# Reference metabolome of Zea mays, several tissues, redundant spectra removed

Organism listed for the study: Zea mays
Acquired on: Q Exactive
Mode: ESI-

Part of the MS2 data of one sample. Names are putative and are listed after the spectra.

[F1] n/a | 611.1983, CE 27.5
195.066,999 (C10H11O4-)
165.019,924 (C8H5O4-)
367.104,747 (C17H19O9-)
190.027,680 (C10H6O4-•)
180.043,674 (C9H8O4-•)
205.051,566 (C11H9O4-)
611.197,280 (C28H35O15- (precursor))
223.061,237 (C11H11O5-)
137.024,223 (C7H5O3-)
175.003,212
161.024,204 (C9H5O3-)
149.024,190 (C8H5O3-)
164.048,176 (C9H8O3-•)
116.929,170
93.034,107 (C6H5O-)
162.056,85
117.929,74
575.197,70
133.029,69 (C8H5O2-)
118.927,68
59.014,65 (C2H3O2-)
71.014,62 (C3H3O2-)
101.024,56 (C4H5O3-)
208.038,56
225.076,55 (C11H13O5-)
167.035,54 (C8H7O4-)
134.037,50
153.019,33
[F2] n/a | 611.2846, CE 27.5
611.284,999 (C27H48O13P- (precursor))
152.996,700 (C3H6O5P-)
78.959,594 (O3P-)
295.228,545 (C18H31O3-)
195.139,220 (C12H19O2-)
241.012,213 (C6H10O8P-)
277.217,196 (C18H29O2-)
96.970,133 (H2O4P-)
61.988,97
223.001,97 (C6H8O7P-)
315.049,82 (C9H16O10P-)
245.117,21
113.097,16
171.006,16
522.294,15
[F3] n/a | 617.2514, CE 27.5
134.037,999
599.241,655 (C31H36FN2O9-)
149.061,586
119.050,523
587.241,511 (C30H36FN2O9-)
449.172,470
581.202,423
163.040,381
267.066,322
145.030,279
282.090,269 (C14H15FO5-•)
297.113,262
135.046,261
279.067,213
289.120,168 (C12H18FN2O5-)
327.125,139 (C16H20FO6-)
617.250,129 (C31H38FN2O10- (precursor))
297.077,128
294.090,116
117.035,107
419.124,95 (C20H20FN2O7-)
434.147,92
437.174,92 (C21H26FN2O7-)
312.102,85 (C21H14NO2-)
251.072,78
175.040,75
274.097,74
407.121,74
[F4] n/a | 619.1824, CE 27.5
134.037,999 (C8H6O2-•)
193.051,576 (C10H9O4-)
425.124,328 (C23H21O8-)
160.016,219
175.040,125 (C10H7O3-)
149.061,110 (C9H9O2-)
117.035,80 (C8H5O-)
619.182,79 (C33H31O12- (precursor))
178.027,68
133.029,53 (C8H5O2-)
132.021,52
230.058,49
381.134,45 (C22H21O6-)
147.045,35
137.024,33
89.040,30
135.045,28
179.035,27
160.053,26
119.050,24
186.069,22
245.082,22
[F5] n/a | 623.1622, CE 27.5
315.051,999 (C16H11O7-)
623.162,872 (C28H31O16- (precursor))
271.025,648
299.020,609
300.027,514 (C15H8O7-•)
314.043,446 (C16H10O7-•)
243.030,392 (C13H7O5-)
255.030,270
227.035,85 (C13H7O4-)
285.040,79 (C15H9O6-)
162.056,75
272.031,69
199.040,66 (C12H7O3-)
151.003,59
270.017,49
188.035,47
242.022,39
257.045,39 (C14H9O5-)
316.053,37
206.045,36
215.036,34
287.056,31 (C15H11O6-)
160.040,30
59.014,27
244.037,27
[F6] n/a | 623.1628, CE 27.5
152.012,999 (C7H4O4-•)
108.022,548 (C6H4O2-•)
623.163,525 (C28H31O16- (precursor))
134.037,263 (C8H6O2-•)
447.115,191 (C18H23O13-)
109.030,138 (C6H5O2-)
429.104,80 (C18H21O12-)
193.051,77 (C10H9O4-)
135.045,74 (C8H7O2-)
61.988,63
179.035,43 (C9H7O4-)
163.040,39
153.020,38
161.024,37
71.014,35
85.030,35
117.035,35
160.016,29
162.056,29
175.040,24
59.014,20
[F7] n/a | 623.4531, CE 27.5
311.223,999 (C18H31O4-)
171.103,767 (C9H15O3-)
201.113,142 (C10H17O4-)
139.113,134 (C9H15O-)
293.212,102 (C18H29O3-)
127.113,64 (C8H15O-)
185.118,63 (C10H17O3-)
275.202,60 (C18H27O2-)
125.097,36
183.102,21
155.107,20
[F8] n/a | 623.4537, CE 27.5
311.223,999 (C18H31O4-)
329.234,122 (C18H33O5-)
623.454,105 (C36H63O8- (precursor))
293.213,97 (C18H29O3-)
211.134,77 (C12H19O3-)
167.108,53 (C10H15O2-)
139.113,42 (C9H15O-)
229.145,42 (C12H21O4-)
171.103,34
605.444,27
155.108,21
[F9] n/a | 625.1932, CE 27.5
223.061,999 (C11H11O5-)
208.038,733 (C10H8O5-•)
625.193,626 (C32H33O13- (precursor))
138.032,451 (C7H6O3-•)
401.125,424 (C21H21O8-)
193.014,387 (C9H5O5-)
153.056,381 (C8H9O3-)
207.066,370 (C11H11O4-)
312.101,322 (C18H16O5-•)
327.087,292 (C18H15O6-)
192.043,270 (C10H8O4-•)
297.077,269 (C17H13O5-)
175.040,265 (C10H7O3-)
190.064,239 (C11H10O3-•)
327.124,229 (C19H19O5-)
175.004,217
168.043,205 (C8H8O4-•)
282.054,205 (C16H10O5-•)
357.135,203 (C20H21O6-)
191.035,191 (C10H7O4-)
123.009,187
165.019,178 (C8H5O4-)
176.012,175
342.110,163 (C19H18O6-•)
68.998,157 (C3HO2-)
151.040,157 (C8H7O3-)
136.017,148 (C7H4O3-•)
205.087,145 (C12H13O3-)
[F10] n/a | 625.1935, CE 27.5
223.061,999 (C11H11O5-)
208.038,602 (C10H8O5-•)
193.014,420 (C9H5O5-)
625.191,374 (C32H33O13- (precursor))
401.125,365 (C21H21O8-)
153.056,360 (C8H9O3-)
138.032,338 (C7H6O3-•)
192.043,244 (C10H8O4-•)
312.100,242 (C18H16O5-•)
207.066,240 (C11H11O4-)
297.077,240 (C17H13O5-)
357.135,225
165.019,205 (C8H5O4-)
175.040,195 (C10H7O3-)
327.125,191
190.064,173 (C11H10O3-•)
282.054,172 (C16H10O5-•)
327.088,168 (C18H15O6-)
123.009,160
125.024,155 (C6H5O3-)
175.003,155
191.035,155 (C10H7O4-)
168.043,140 (C8H8O4-•)
151.040,138 (C8H7O3-)
68.998,137 (C3HO2-)
176.012,137
177.020,117 (C9H5O4-)
342.111,109 (C19H18O6-•)
[F11] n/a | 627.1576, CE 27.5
152.012,999 (C7H4O4-•)
108.022,583 (C6H4O2-•)
627.158,579 (C27H31O17- (precursor))
121.029,225 (C7H5O2-)
183.030,185 (C8H7O5-)
197.046,140 (C9H9O5-)
429.104,140 (C18H21O12-)
153.056,138 (C8H9O3-)
109.030,118 (C6H5O2-)
139.040,57 (C7H7O3-)
107.014,48
447.115,45 (C18H23O13-)
153.019,41 (C7H5O4-)
163.040,39
168.006,38
71.014,25
85.029,25
113.024,22
[F12] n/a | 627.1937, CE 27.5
135.009,999
153.019,817 (C7H5O4-)
405.120,516 (C20H21O9-)
297.062,378 (C13H13O8-)
109.030,317 (C6H5O2-)
59.014,301 (C2H3O2-)
91.019,273
61.988,134
243.066,103 (C14H11O4-)
161.025,48 (C9H5O3-)
177.019,37
175.040,32
137.024,29

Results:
F1 (611.1983): Likely formula C28H36O15 ([M-H]-, ion C28H35O15-).
F2 (611.2846): The ion is C27H48O13P-. Likely class: Glycerophospholipids.
F3 (617.2514): Best formula C31H39FN2O10 as [M-H]-; not identified further.
F4 (619.1824): The ion is C33H31O12-.
F5 (623.1622): Level 2: isorhamnetin-3-O-rutinoside | C28H32O16 | [M-H]- | c1(O)cc(O)cc2oc(-c3ccc(O)c(OC)c3)c(OC3OC(COC4OC(C)C(O)C(O)C4O)C(O)C(O)C3O)c(=O)c12 Alternative with the same formula: COc1cc(-c2oc3cc(O)cc(O)c3c(=O)c2OCC2OC(OC3OC(C)C(O)C(O)C3O)C(O)C(O)C2O)ccc1O.
F6 (623.1628): Likely formula C28H32O16 ([M-H]-, ion C28H31O16-).
F7 (623.4531): The ion is C36H63O8-.
F8 (623.4537): The ion is C36H63O8-.
F9 (625.1932): Likely formula C32H34O13 ([M-H]-, ion C32H33O13-).
F10 (625.1935): Likely formula C32H34O13 ([M-H]-, ion C32H33O13-).
F11 (627.1576): Likely formula C27H32O17 ([M-H]-, ion C27H31O17-). Likely class: Tannins.
Structure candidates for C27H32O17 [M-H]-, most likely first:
- COc1cc(C(=O)OCC2(O)COC(OC3C(Oc4ccc(O)c(C(=O)O)c4)OC(CO)C(O)C3O)C2O)cc(OC)c1O 0.22
- other 0.78
F12 (627.1937): The ion is C28H35O16-.
